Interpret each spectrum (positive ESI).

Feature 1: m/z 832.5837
184.0721 | 100,
146.9810 | 18,
832.5845 | 17 (C48H83NO8P+ precursor),
829.5570 | 9,
646.4894 | 8,
830.5646 | 8,
649.5162 | 8,
653.4750 | 7,
773.5103 | 6 (C45H74O8P+),
647.4998 | 6,
185.0760 | 6,
770.4823 | 5,
771.4906 | 5,
777.4708 | 5,
645.4865 | 5 (C36H70O7P+),
86.0979 | 5,
650.5199 | 4,
651.4595 | 3
-> The ion is C48H83NO8P+. Likely class: Glycerophospholipids. Estimated probability 0.94. It comes off at 523 s.

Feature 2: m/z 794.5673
184.0721 | 100,
146.9809 | 16,
164.0074 | 11,
737.4731 | 11,
650.5211 | 10,
791.5481 | 10,
613.4805 | 9,
653.5513 | 9 (C43H73O4+),
748.4977 | 8,
792.5820 | 8,
185.0736 | 7,
780.5518 | 7 (C44H79NO8P+),
651.5280 | 5,
120.9656 | 5,
747.4925 | 5,
654.5564 | 5 (C39H77NO4P+),
721.4750 | 4,
790.5475 | 4
-> The ion is C45H81NO8P+. Likely class: Glycerophospholipids. Estimated probability 0.93. It comes off at 578 s.

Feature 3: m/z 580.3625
439.3415 | 100 (C26H47O5+),
440.3446 | 27,
99.0444 | 10 (C5H7O2+),
395.3148 | 9 (C24H43O4+),
155.0089 | 8,
173.0803 | 8 (C8H13O4+),
184.0723 | 7,
441.3440 | 5,
341.3060 | 4,
267.2675 | 4,
95.0869 | 3,
310.3107 | 3,
97.1020 | 3
-> The ion is C28H55NO9P+. Likely class: Glycerophospholipids. Estimated probability 0.98. It comes off at 443 s.

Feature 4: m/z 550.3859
184.0721 | 100,
104.1075 | 34 (C5H14NO+),
550.3867 | 27 (C28H57NO7P+ precursor),
488.2811 | 18,
124.9990 | 6 (C2H6O4P+),
461.2630 | 5,
185.0743 | 5,
489.2873 | 5,
86.0973 | 5 (C5H12N+),
532.3763 | 5 (C28H55NO6P+),
146.9827 | 4,
367.3203 | 4,
341.3048 | 4,
342.3062 | 3,
487.2801 | 3,
547.3589 | 3,
105.1094 | 3
-> [M+H]+ of LPC 20:1, C28H56NO7P. Estimated probability 0.97. It comes off at 430 s.

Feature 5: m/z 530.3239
389.3040 | 100 (C25H41O3+),
390.3093 | 37,
358.3093 | 22 (C24H40NO+),
173.0197 | 9,
119.0855 | 7 (C9H11+),
93.0719 | 7,
121.1015 | 6 (C9H13+),
107.0862 | 6 (C8H11+),
131.0868 | 6,
184.0726 | 6,
359.3131 | 6,
95.0856 | 5 (C7H11+),
315.2704 | 5,
105.0688 | 5,
147.1175 | 5 (C11H15+),
203.1790 | 5 (C15H23+),
133.1025 | 5,
145.0990 | 4
-> The ion is C27H49NO7P+. Likely class: Glycerophospholipids. Estimated probability 1.00. It comes off at 399 s.

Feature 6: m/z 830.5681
830.5688 | 100 (C46H82NNaO8P+ precursor),
146.9811 | 87 (C2H5NaO4P+),
184.0723 | 87,
647.5017 | 81,
771.4944 | 68 (C43H73NaO8P+),
648.5056 | 40,
649.5145 | 34,
772.4974 | 31,
773.5089 | 31 (C43H75NaO8P+),
625.5201 | 18,
86.0981 | 15,
650.5185 | 13,
828.5542 | 12,
774.5117 | 12,
645.4865 | 11,
627.5345 | 8,
769.4789 | 8,
626.5219 | 7
-> The ion is C46H82NNaO8P+. Likely class: Glycerophospholipids. Estimated probability 0.94. It comes off at 542 s.

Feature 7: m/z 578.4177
184.0728 | 100,
578.4180 | 27 (C30H61NO7P+ precursor),
104.1082 | 19,
575.4083 | 13,
576.3932 | 8,
395.3455 | 7,
560.4128 | 7,
185.0723 | 7,
576.8878 | 7,
478.3296 | 6 (C24H49NO6P+),
519.2579 | 6,
439.3416 | 5,
258.1123 | 4,
264.2656 | 4
-> Lipid: LPC 22:1 (C30H60NO7P, [M+H]+). It comes off at 468 s.

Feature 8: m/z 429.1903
119.0855 | 100 (C9H11+),
133.0648 | 58 (C9H9O+),
135.0802 | 32 (C9H11O+),
107.0865 | 25 (C8H11+),
149.0585 | 22,
147.0657 | 15 (C6H11O4+),
105.0703 | 14 (C8H9+),
120.0895 | 13,
129.0549 | 12 (C6H9O3+),
93.0705 | 9 (C7H9+),
111.0436 | 9 (C6H7O2+),
91.0552 | 8 (C7H7+),
202.1051 | 7,
69.0371 | 7,
83.0505 | 7,
136.0828 | 6,
147.0459 | 6,
145.0459 | 5
-> The ion is C24H29O7+. Estimated probability 0.94. It comes off at 313 s.

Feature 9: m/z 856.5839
856.5838 | 100 (C48H84NNaO8P+ precursor),
673.5168 | 77,
184.0726 | 72,
146.9809 | 63 (C2H5NaO4P+),
797.5117 | 62 (C45H75NaO8P+),
674.5182 | 37,
798.5135 | 31,
651.5310 | 18,
675.5198 | 12,
86.0985 | 12,
799.5225 | 12 (C45H77NaO8P+),
854.5678 | 7,
801.4643 | 7,
652.5351 | 6,
853.5834 | 6,
185.0759 | 5,
853.0798 | 4,
677.4675 | 4 (C41H67NaO4P+)
-> The ion is C48H84NNaO8P+. Likely class: Glycerophospholipids. Estimated probability 0.97. It comes off at 559 s.

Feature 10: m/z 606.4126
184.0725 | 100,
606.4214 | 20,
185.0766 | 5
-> Ion C31H61NO8P+, likely [M+H]+ of C31H60NO8P; structure open. Likely class: Glycerophospholipids. Estimated probability 0.93. It comes off at 427 s.

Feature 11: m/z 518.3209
184.0724 | 100,
313.2724 | 80 (C19H37O3+),
146.9810 | 77 (C2H5NaO4P+),
459.2478 | 48 (C21H41NaO7P+),
104.1074 | 26 (C5H14NO+),
518.3204 | 21 (C24H50NNaO7P+ precursor),
314.2753 | 18,
460.2509 | 14,
86.0976 | 13,
257.2489 | 5 (C16H33O2+),
164.9905 | 5,
240.0986 | 5,
124.9996 | 5,
337.2729 | 4,
502.3273 | 4,
185.0747 | 3
-> The ion is C24H50NNaO7P+. Likely class: Glycerophospholipids. Estimated probability 1.00. It comes off at 378 s.

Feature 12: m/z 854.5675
184.0720 | 100,
854.5677 | 16 (C50H81NO8P+ precursor),
671.5008 | 11,
795.4932 | 9 (C47H72O8P+),
146.9814 | 7,
185.0750 | 5,
672.5076 | 4,
796.4951 | 4
-> The ion is C50H81NO8P+. Likely class: Glycerophospholipids. Estimated probability 0.99. It comes off at 524 s.

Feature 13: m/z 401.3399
401.3408 | 100 (C27H45O2+ precursor),
383.3293 | 28 (C27H43O+),
175.1118 | 19 (C12H15O+),
365.3208 | 13 (C27H41+),
157.1010 | 12 (C12H13+),
384.3327 | 12,
109.1019 | 11 (C8H13+),
159.1170 | 11 (C12H15+),
135.1151 | 11,
95.0872 | 10,
145.0994 | 8,
123.1157 | 8,
121.1015 | 7 (C9H13+),
163.1095 | 7,
147.1171 | 7 (C11H15+),
253.1931 | 7,
81.0716 | 6,
107.0851 | 6 (C8H11+)
-> Ion C27H45O2+, likely [M+H]+ of C27H44O2; structure open. Likely class: Steroids and steroid derivatives. Estimated probability 0.95. It comes off at 531 s.
Chance of each structure for C27H44O2 [M+H]+: 30% 7-Oxocholesterol, CC(C)CCCC(C)C1CCC2C3C(=O)C=C4CC(O)CCC4(C)C3CCC12C | 5% CC(C)CCCC(C)C1CCC2C3C(C=O)=C4CC(O)CCC4(C)C3CCC12C | 5% alfacalcidol, C=C1C(=CC=C2CCCC3(C)C2CCC3C(C)CCCC(C)C)CC(O)CC1O | 60% none of these

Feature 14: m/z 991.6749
496.3396 | 100,
497.3432 | 26,
184.0721 | 19,
991.6749 | 16 (C48H101N2O14P2+ precursor),
104.1070 | 10 (C5H14NO+),
498.3442 | 5,
478.3279 | 4 (C24H49NO6P+)
-> The ion is C48H101N2O14P2+. Likely class: Glycerophospholipids. Estimated probability 0.98. It comes off at 386 s.

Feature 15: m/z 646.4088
505.3893 | 100 (C31H53O5+),
184.0721 | 77,
506.3939 | 35,
395.3141 | 31 (C24H43O4+),
341.3039 | 29 (C21H41O3+),
165.0912 | 25 (C10H13O2+),
239.1262 | 17,
183.1007 | 14 (C10H15O3+),
342.3084 | 11,
85.0292 | 10 (C4H5O2+),
123.0817 | 10,
507.3955 | 7,
137.0967 | 7 (C9H13O+),
185.0758 | 7,
461.3229 | 6,
267.2701 | 5,
396.3237 | 5 (C20H47NO4P+),
240.1280 | 5
-> The ion is C33H61NO9P+. Likely class: Glycerophospholipids. Estimated probability 0.93. It comes off at 469 s.

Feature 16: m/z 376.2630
145.1013 | 100 (C11H13+),
119.0849 | 56 (C9H11+),
159.1162 | 51 (C12H15+),
117.0704 | 24 (C9H9+),
131.0851 | 20 (C10H11+),
86.0616 | 14,
146.1029 | 11,
376.2589 | 9 (C26H34NO+ precursor),
185.1300 | 7,
143.0846 | 5 (C11H11+),
157.0991 | 5,
160.1213 | 5,
118.0757 | 4,
120.0882 | 4,
129.0682 | 4,
112.0772 | 4,
115.0513 | 4,
184.0710 | 4
-> The ion is C26H34NO+. Estimated probability 0.96. It comes off at 448 s.

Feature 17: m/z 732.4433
184.0722 | 100,
673.3687 | 18,
549.3755 | 14 (C32H53O7+),
732.4445 | 11 (C37H67NO11P+ precursor),
185.0755 | 6,
674.3738 | 6,
550.3789 | 4,
341.3037 | 4
-> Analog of LPC 22:0 or its isomer PC O-22:0; mass difference +152.0110, +C7H4O4. (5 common, 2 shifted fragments) Formula C37H66NO11P, [M+H]+. Treat the relationship as a lead only. It comes off at 440 s.

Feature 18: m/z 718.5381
184.0721 | 100,
577.5189 | 91 (C37H69O4+),
578.5215 | 35,
264.2660 | 14,
579.5230 | 6,
339.2853 | 6,
252.2688 | 6 (C17H34N+),
185.0729 | 5,
308.2934 | 4 (C20H38NO+),
282.2787 | 4,
518.4858 | 4,
265.2510 | 4,
109.1031 | 3
-> The ion is C39H77NO8P+. Estimated probability 1.00. It comes off at 584 s.

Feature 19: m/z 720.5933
184.0722 | 100,
577.5212 | 24 (C37H69O4+),
578.5222 | 13,
185.0762 | 7,
720.5905 | 6 (C40H83NO7P+ precursor),
124.9993 | 4 (C2H6O4P+)
-> [M+H]+ of PC O-32:0, C40H82NO7P (rule-based lipid annotation). It comes off at 579 s.

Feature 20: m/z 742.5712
184.0721 | 100,
683.5026 | 29 (C37H73NaO7P+),
742.5747 | 19 (C40H82NNaO7P+ precursor),
164.0059 | 14,
599.5015 | 14,
577.5189 | 13,
684.5031 | 12,
537.5291 | 11 (C38H67N+•),
603.5356 | 10,
146.9824 | 10 (C2H5NaO4P+),
739.5535 | 9,
740.5273 | 8,
697.4792 | 8,
578.5232 | 7,
604.5469 | 7,
698.4842 | 5,
120.9656 | 5,
600.5032 | 4
-> The ion is C40H82NNaO7P+. Likely class: Glycerophospholipids. This ion alone may not settle the call. Estimated probability 0.94. It comes off at 584 s.

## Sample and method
Organism: Mus musculus
MS platform: impact
Preparation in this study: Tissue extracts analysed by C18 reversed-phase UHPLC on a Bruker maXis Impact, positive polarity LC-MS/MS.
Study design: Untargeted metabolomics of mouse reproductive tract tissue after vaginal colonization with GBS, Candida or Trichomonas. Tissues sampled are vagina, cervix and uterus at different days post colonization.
Run details: material: uterus; method: C18 RP-UHPLC positive maXis Impact; treatment: GBS colonization
